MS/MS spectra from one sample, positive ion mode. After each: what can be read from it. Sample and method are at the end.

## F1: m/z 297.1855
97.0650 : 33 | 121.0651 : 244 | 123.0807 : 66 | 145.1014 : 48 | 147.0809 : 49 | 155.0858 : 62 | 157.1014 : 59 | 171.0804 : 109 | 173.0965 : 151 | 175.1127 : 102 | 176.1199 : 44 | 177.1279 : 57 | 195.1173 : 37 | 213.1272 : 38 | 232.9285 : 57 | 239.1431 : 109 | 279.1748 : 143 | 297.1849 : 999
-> Ion formula C20H25O2+; adduct and structure open. (p = 1.00). Retention 230 s.
Fragment ions: 97.0650 C6H9O+ | 121.0651 C8H9O+ | 123.0807 C8H11O+ | 145.1014 C11H13+ | 147.0809 C10H11O+ | 155.0858 C12H11+ | 157.1014 C12H13+ | 171.0804 C12H11O+ | 173.0965 C12H13O+ | 175.1127 C12H15O+ | 176.1199 C12H16O+• | 177.1279 C12H17O+ | 195.1173 C15H15+ | 213.1272 C15H17O+ (loss of C5H8O) | 239.1431 C17H19O+ (loss of C3H6O) | 279.1748 C20H23O+ (loss of H2O) | 297.1849 C20H25O2+ precursor

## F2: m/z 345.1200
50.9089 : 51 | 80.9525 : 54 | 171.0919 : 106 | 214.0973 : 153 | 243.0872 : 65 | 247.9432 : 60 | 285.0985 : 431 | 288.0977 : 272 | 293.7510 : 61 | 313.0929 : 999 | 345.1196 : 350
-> Likely formula C16H16N4O5 ([M+H]+, ion C16H17N4O5+). (p = 0.95). Retention 179 s.
Fragment ions: 171.0919 C11H11N2+ | 214.0973 C12H12N3O+ | 243.0872 C12H11N4O2+ | 285.0985 C14H13N4O3+ (loss of C2H4O2) | 288.0977 C14H14N3O4+ (loss of C2H3NO) | 313.0929 C15H13N4O4+ (loss of CH4O) | 345.1196 C16H17N4O5+ precursor

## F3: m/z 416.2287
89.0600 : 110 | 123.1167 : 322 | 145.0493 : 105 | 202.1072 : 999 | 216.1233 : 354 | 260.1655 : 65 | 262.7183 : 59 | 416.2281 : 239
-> Likely formula C20H33NO8 ([M+H]+, ion C20H34NO8+). (p = 0.92). Retention 159 s.
Possible structures for C20H33NO8 [M+H]+ (probability): COC(=O)CCC(=O)OC1CC(C)(C)N(CCOC(=O)CCC(=O)O)C(C)(C)C1 (in silico): 0.21 | other: 0.79
Fragment ions: 89.0600 C4H9O2+ | 123.1167 C9H15+ | 145.0493 C6H9O4+ | 202.1072 C9H16NO4+ | 216.1233 C10H18NO4+ | 416.2281 C20H34NO8+ precursor

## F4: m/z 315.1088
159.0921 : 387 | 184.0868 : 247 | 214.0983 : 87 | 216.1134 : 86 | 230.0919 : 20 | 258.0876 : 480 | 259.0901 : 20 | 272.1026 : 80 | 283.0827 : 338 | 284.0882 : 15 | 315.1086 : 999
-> Likely formula C15H14N4O4 ([M+H]+, ion C15H15N4O4+). Class: Pteridines and derivatives. (p = 0.97). Retention 188 s.
Fragment ions: 159.0921 C10H11N2+ | 184.0868 C11H10N3+ | 214.0983 C12H12N3O+ | 216.1134 C12H14N3O+ (loss of C3HNO3) | 230.0919 C12H12N3O2+ (loss of C3H3NO2) | 258.0876 C13H12N3O3+ (loss of C2H3NO) | 272.1026 C14H14N3O3+ (loss of HNCO) | 283.0827 C14H11N4O3+ (loss of CH4O) | 315.1086 C15H15N4O4+ precursor

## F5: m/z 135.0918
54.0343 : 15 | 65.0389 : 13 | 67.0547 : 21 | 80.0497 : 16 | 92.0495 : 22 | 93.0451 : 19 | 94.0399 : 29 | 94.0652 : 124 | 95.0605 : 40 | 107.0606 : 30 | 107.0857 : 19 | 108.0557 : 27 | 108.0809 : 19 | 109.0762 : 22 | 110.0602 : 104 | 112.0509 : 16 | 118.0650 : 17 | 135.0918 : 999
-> Ion formula C8H11N2+; adduct and structure open. (p = 0.99). Retention 704 s.
Fragment ions: 54.0343 C3H4N+ (loss of C5H7N) | 65.0389 C5H5+ (loss of C3H6N2) | 67.0547 C5H7+ (loss of C3H4N2) | 80.0497 C5H6N+ (loss of C3H5N) | 92.0495 C6H6N+ (loss of C2H5N) | 93.0451 C5H5N2+ (loss of C3H6) | 94.0652 C6H8N+ (loss of C2H3N) | 95.0605 C5H7N2+ (loss of C3H4) | 107.0606 C6H7N2+ (loss of C2H4) | 108.0809 C7H10N+ (loss of HCN) | 109.0762 C6H9N2+ (loss of C2H2) | 118.0650 C8H8N+ (loss of NH3) | 135.0918 C8H11N2+ precursor

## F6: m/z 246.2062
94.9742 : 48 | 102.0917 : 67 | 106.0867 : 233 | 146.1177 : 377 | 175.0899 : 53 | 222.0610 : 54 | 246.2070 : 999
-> Likely formula C13H27NO3 ([M+H]+, ion C13H28NO3+). (p = 0.95). Retention 26 s.
Possible structures for C13H27NO3 [M+H]+ (probability): CC1(C)CC(O)CC(C)(C)N1CCOCCO (in silico): 0.17 | CC(C)(O)CON1C(C)(C)CC(O)CC1(C)C: 0.09 | other: 0.74
Fragment ions: 102.0917 C5H12NO+ | 106.0867 C4H12NO2+ | 146.1177 C7H16NO2+ | 246.2070 C13H28NO3+ precursor

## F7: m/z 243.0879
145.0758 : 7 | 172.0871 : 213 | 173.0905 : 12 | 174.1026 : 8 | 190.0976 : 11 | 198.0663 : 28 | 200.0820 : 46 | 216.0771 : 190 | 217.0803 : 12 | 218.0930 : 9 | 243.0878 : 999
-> Level 2: lumichrome | C12H10N4O2 | [M+H]+ | Cc1cc2nc3[nH]c(=O)[nH]c(=O)c3nc2cc1C Isomers are not excluded. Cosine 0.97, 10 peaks. Retention 193 s.
Fragment ions: 145.0758 C9H9N2+ (loss of C3H2N2O2) | 172.0871 C10H10N3+ (loss of C2HNO2) | 198.0663 C11H8N3O+ (loss of CH3NO) | 200.0820 C11H10N3O+ (loss of HNCO) | 216.0771 C11H10N3O2+ (loss of HCN) | 243.0878 C12H11N4O2+ precursor

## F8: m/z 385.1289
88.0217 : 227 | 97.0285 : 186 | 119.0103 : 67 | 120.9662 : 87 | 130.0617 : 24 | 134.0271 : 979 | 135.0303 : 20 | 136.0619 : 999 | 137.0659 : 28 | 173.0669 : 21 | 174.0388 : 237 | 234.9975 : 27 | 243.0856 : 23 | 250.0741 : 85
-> Putatively S-adenosylhomocysteine (C14H20N6O5S, [M+H]+): Nc1ncnc2c1ncn2C1OC(CSCCC(N)C(=O)O)C(O)C1O. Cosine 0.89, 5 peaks. Retention 18 s.
Fragment ions: 88.0217 C3H6NS+ | 97.0285 C5H5O2+ | 134.0271 C4H8NO2S+ (*SCCC(N)C(=O)O) | 136.0619 C5H6N5+ protonated adenine | 250.0741 C9H16NO5S+ (*C1OC(CSCCC(N)C(=O)O)C(O)C1O)

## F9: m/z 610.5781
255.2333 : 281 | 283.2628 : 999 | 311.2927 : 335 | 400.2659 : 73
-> Ion formula C38H76NO4+; adduct and structure open. (p = 0.98). Retention 529 s.
Fragment ions: 255.2333 C16H31O2+ | 283.2628 C18H35O2+

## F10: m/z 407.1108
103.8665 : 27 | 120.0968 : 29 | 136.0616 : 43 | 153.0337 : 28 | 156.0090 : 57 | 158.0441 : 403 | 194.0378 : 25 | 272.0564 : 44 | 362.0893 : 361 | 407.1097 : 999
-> Neutral formula C14H20N6O5S ([M+Na]+); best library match S-adenosylhomocysteine, SMILES Nc1ncnc2c1ncn2C1OC(CSCCC(N)C(=O)O)C(O)C1O. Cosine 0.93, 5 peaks. Retention 20 s.
Fragment ions: 136.0616 C5H6N5+ protonated adenine | 272.0564 C9H15NNaO5S+ | 362.0893 C13H17N5NaO4S+ (loss of CH3NO) | 407.1097 C14H20N6NaO5S+ precursor

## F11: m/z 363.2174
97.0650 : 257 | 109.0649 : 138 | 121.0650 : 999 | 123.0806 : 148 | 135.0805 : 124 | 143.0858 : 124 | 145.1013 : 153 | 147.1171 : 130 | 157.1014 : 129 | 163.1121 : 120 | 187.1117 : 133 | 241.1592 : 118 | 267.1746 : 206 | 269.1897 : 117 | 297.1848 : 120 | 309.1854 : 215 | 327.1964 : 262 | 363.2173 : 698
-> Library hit: Hydrocortisone; C21H30O5; [M+H]+; CC12CCC(=O)C=C1CCC1C2C(O)CC2(C)C1CCC2(O)C(=O)CO. A positional isomer or stereoisomer could give the same spectrum. Retention 229 s.
Fragment ions: 97.0650 C6H9O+ | 109.0649 C7H9O+ | 121.0650 C8H9O+ | 123.0806 C8H11O+ | 135.0805 C9H11O+ | 143.0858 C11H11+ | 145.1013 C11H13+ | 147.1171 C11H15+ | 157.1014 C12H13+ | 163.1121 C11H15O+ | 187.1117 C13H15O+ | 241.1592 C17H21O+ | 267.1746 C19H23O+ (loss of C2H8O4) | 269.1897 C19H25O+ (loss of C2H6O4) | 297.1848 C20H25O2+ (loss of CH6O3) | 309.1854 C21H25O2+ (loss of 3 H2O) | 327.1964 C21H27O3+ (loss of 2 H2O) | 363.2173 C21H31O5+ precursor

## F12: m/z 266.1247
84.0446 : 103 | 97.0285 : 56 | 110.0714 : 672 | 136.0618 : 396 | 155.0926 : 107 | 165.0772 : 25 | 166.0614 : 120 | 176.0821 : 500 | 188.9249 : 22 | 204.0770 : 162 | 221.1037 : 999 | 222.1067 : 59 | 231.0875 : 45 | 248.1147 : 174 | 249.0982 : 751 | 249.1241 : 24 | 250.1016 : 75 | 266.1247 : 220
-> Likely formula C11H15N5O3 ([M+H]+, ion C11H16N5O3+). (p = 0.91). Retention 18 s.
Possible structures (probability): NC(=O)CCC1NC(=O)C(Cc2cnc[nH]2)NC1=O as [M+H]+ (in silico): 0.19 | glutaminylhistidine, NC(=O)CCC(N)C(=O)NC(Cc1cnc[nH]1)C(=O)O as [M+H-H2O]+: 0.04 | other: 0.77
Fragment ions: 84.0446 C4H6NO+ | 97.0285 C5H5O2+ | 110.0714 C5H8N3+ | 136.0618 C5H6N5+ | 155.0926 C6H11N4O+ | 166.0614 C7H8N3O2+ | 176.0821 C9H10N3O+ (loss of C2H6N2O2) | 204.0770 C10H10N3O2+ (loss of CH6N2O) | 221.1037 C10H13N4O2+ (loss of CH3NO) | 231.0875 C11H11N4O2+ (loss of H2O + NH3) | 248.1147 C11H14N5O2+ (loss of H2O) | 249.0982 C11H13N4O3+ (loss of NH3) | 266.1247 C11H16N5O3+ precursor

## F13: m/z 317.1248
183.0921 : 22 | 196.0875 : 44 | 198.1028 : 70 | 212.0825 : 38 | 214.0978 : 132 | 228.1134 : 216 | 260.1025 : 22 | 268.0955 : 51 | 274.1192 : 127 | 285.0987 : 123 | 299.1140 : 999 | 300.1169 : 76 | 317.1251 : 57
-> Likely formula C15H16N4O4 ([M+H]+, ion C15H17N4O4+). (p = 0.97). Retention 179 s.
Fragment ions: 196.0875 C12H10N3+ | 198.1028 C12H12N3+ | 214.0978 C12H12N3O+ | 228.1134 C13H14N3O+ (loss of C2H3NO3) | 274.1192 C14H16N3O3+ (loss of HNCO) | 285.0987 C14H13N4O3+ (loss of CH4O) | 299.1140 C15H15N4O3+ (loss of H2O) | 317.1251 C15H17N4O4+ precursor

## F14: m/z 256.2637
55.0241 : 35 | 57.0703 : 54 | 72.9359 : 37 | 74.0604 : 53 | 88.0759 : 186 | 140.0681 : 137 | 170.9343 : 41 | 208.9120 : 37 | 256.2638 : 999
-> Likely formula C16H33NO ([M+H]+, ion C16H34NO+). (p = 0.93). Retention 457 s.
Possible structures for C16H33NO [M+H]+ (probability): Palmitamide, CCCCCCCCCCCCCCCC(N)=O: 0.16 | other: 0.84
Fragment ions: 57.0703 C4H9+ | 74.0604 C3H8NO+ | 88.0759 C4H10NO+ | 256.2638 C16H34NO+ precursor

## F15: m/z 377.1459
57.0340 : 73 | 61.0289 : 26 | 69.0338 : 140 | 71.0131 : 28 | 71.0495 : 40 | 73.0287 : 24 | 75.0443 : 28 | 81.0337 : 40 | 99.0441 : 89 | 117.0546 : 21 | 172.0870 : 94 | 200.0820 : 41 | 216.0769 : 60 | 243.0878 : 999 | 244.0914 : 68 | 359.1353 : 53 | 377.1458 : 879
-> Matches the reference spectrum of Riboflavin. Formula C17H20N4O6, ion [M+H]+, structure Cc1cc2nc3c(O)nc(=O)nc-3n(CC(O)C(O)C(O)CO)c2cc1C. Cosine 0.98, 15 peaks. Retention 149 s.
Fragment ions: 57.0340 C3H5O+ | 61.0289 C2H5O2+ | 69.0338 C4H5O+ | 71.0131 C3H3O2+ | 71.0495 C4H7O+ | 73.0287 C3H5O2+ | 75.0443 C3H7O2+ | 81.0337 C5H5O+ | 99.0441 C5H7O2+ | 117.0546 C5H9O3+ | 172.0870 C10H10N3+ | 200.0820 C11H10N3O+ | 216.0769 C11H10N3O2+ | 243.0878 C12H11N4O2+ (*n1c2nc(=O)nc(O)c-2nc2cc(C)c(C)cc21) | 359.1353 C17H19N4O5+ (loss of H2O) | 377.1458 C17H21N4O6+ precursor

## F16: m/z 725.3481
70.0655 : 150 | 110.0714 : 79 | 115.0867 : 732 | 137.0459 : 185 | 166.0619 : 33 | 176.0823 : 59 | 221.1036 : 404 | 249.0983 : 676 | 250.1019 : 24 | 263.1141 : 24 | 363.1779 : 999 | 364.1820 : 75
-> Ion formula C32H45N12O8+; adduct and structure open. (p = 1.00). Retention 21 s.
Fragment ions: 70.0655 C4H8N+ | 110.0714 C5H8N3+ | 115.0867 C5H11N2O+ | 137.0459 C5H5N4O+ | 176.0823 C9H10N3O+ | 221.1036 C10H13N4O2+

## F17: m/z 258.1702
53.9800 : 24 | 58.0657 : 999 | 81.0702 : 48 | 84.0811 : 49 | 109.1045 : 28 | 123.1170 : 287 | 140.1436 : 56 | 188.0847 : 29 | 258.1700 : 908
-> Likely formula C13H23NO4 ([M+H]+, ion C13H24NO4+). (p = 0.99). Retention 51 s.
Possible structures for C13H23NO4 [M+H]+ (probability): 4-oxo-4-(2,2,6,6-tetramethylpiperidin-4-yl)oxybutanoic acid, CC1(C)CC(OC(=O)CCC(=O)O)CC(C)(C)N1: 0.39 | COC(=O)CC(=O)OC1CC(C)(C)NC(C)(C)C1: 0.07 | other: 0.54
Fragment ions: 58.0657 C3H8N+ | 81.0702 C6H9+ | 84.0811 C5H10N+ | 123.1170 C9H15+ | 140.1436 C9H18N+ | 258.1700 C13H24NO4+ precursor

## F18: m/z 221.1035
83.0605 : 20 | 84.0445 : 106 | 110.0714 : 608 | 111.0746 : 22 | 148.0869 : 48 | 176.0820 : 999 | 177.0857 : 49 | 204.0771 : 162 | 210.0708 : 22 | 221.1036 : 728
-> Ion formula C10H13N4O2+; adduct and structure open. Class: Carboxylic acids and derivatives. (p = 1.00). Retention 21 s.
Fragment ions: 84.0445 C4H6NO+ | 110.0714 C5H8N3+ | 148.0869 C8H10N3+ (loss of C2H3NO2) | 176.0820 C9H10N3O+ (loss of CH3NO) | 204.0771 C10H10N3O2+ (loss of NH3) | 221.1036 C10H13N4O2+ precursor

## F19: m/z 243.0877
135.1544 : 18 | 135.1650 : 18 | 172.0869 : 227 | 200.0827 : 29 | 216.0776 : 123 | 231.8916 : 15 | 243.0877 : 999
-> [M+H]+ of C12H10N4O2: lumichrome, Cc1cc2nc3[nH]c(=O)[nH]c(=O)c3nc2cc1C, or an isomer much like it. (p = 0.94). Retention 149 s.
Possible structures for C12H10N4O2 [M+H]+ (probability): lumichrome, Cc1cc2nc3[nH]c(=O)[nH]c(=O)c3nc2cc1C: 0.46 | other: 0.54
Fragment ions: 172.0869 C10H10N3+ (loss of C2HNO2) | 200.0827 C11H10N3O+ (loss of HNCO) | 216.0776 C11H10N3O2+ (loss of HCN) | 243.0877 C12H11N4O2+ precursor

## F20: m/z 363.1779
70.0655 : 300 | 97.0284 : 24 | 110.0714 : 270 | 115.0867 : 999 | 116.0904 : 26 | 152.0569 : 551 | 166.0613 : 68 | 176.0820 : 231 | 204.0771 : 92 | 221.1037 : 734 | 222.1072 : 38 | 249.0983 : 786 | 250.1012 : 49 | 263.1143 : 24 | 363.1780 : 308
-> C16H22N6O4, seen as [M+H]+. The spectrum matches Thyrotropin releasing hormone, N=C(O)C1CCCN1C(=O)C(Cc1cnc[nH]1)N=C(O)C1CCC(O)=N1 (MSI level 2). A positional isomer or stereoisomer could give the same spectrum. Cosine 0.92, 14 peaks. Retention 17 s.
Fragment ions: 70.0655 C4H8N+ pyrrolinium (proline/pyrrolidine immonium) | 110.0714 C5H8N3+ histidine immonium | 115.0867 C5H11N2O+ (*N1CCCC1C(=N)O) | 166.0613 C7H8N3O2+ | 176.0820 C9H10N3O+ | 204.0771 C10H10N3O2+ | 221.1037 C10H13N4O2+ (*C(Cc1cnc[nH]1)N=C(O)C1CCC(O)=N1) | 249.0983 C11H13N4O3+ (*C(=O)C(Cc1cnc[nH]1)N=C(O)C1CCC(O)=N1) | 263.1143 C12H15N4O3+ | 363.1780 C16H23N6O4+ precursor

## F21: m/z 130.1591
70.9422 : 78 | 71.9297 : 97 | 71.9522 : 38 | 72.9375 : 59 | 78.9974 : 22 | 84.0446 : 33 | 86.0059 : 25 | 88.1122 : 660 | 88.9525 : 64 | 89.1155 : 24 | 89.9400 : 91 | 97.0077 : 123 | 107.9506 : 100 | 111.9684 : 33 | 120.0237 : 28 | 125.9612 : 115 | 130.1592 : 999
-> Ion formula C8H20N+; adduct and structure open. Class: Organonitrogen compounds. (p = 0.97). Retention 27 s.
Fragment ions: 88.1122 C5H14N+ (loss of C3H6) | 130.1592 C8H20N+ precursor

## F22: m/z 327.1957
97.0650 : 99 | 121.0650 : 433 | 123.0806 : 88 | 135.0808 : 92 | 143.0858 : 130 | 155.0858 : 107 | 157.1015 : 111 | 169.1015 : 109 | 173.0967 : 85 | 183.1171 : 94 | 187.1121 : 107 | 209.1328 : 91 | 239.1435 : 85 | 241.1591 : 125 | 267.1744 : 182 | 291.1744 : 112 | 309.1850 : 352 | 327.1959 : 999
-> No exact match. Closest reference: Corticosterone, CC12CCC(=O)C=C1CCC1C2C(O)CC2(C)C(C(=O)CO)CCC12 ([M+H-2H2O]+ 311.2006), shifted by +15.9949 (+O). That gives C21H27O3+. Treat the relationship as a lead only. Retention 231 s.
Fragment ions: 97.0650 C6H9O+ | 121.0650 C8H9O+ | 123.0806 C8H11O+ | 135.0808 C9H11O+ | 143.0858 C11H11+ | 157.1015 C12H13+ | 169.1015 C13H13+ | 173.0967 C12H13O+ | 183.1171 C14H15+ | 187.1121 C13H15O+ | 209.1328 C16H17+ | 239.1435 C17H19O+ (loss of C4H8O2) | 241.1591 C17H21O+ (loss of C4H6O2) | 267.1744 C19H23O+ (loss of C2H4O2) | 291.1744 C21H23O+ (loss of 2 H2O) | 309.1850 C21H25O2+ (loss of H2O) | 327.1959 C21H27O3+ precursor

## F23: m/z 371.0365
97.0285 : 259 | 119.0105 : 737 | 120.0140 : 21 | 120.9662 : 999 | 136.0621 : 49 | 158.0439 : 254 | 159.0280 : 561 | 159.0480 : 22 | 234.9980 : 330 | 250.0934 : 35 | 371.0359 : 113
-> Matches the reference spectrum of Inosine-5'-monophosphate. Formula C10H13N4O8P, ion [M+Na]+, structure O=P(O)(O)OCC1OC(n2cnc3c(O)ncnc32)C(O)C1O. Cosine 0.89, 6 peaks. Retention 18 s.
Fragment ions: 97.0285 C5H5O2+ | 119.0105 C5H4NaO2+ | 159.0280 C5H4N4NaO+ | 371.0359 C10H13N4NaO8P+ precursor

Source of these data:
Instrument: Q Exactive
Sample metadata: run type: standard; method: C18 reversed-phase UHPLC, Q Exactive, LC-MS/MS; material: Sigma chemical standard mixture
Data set: ONR - Primary - Standards
Tags: metabolomics, ONR, SEED, Standards
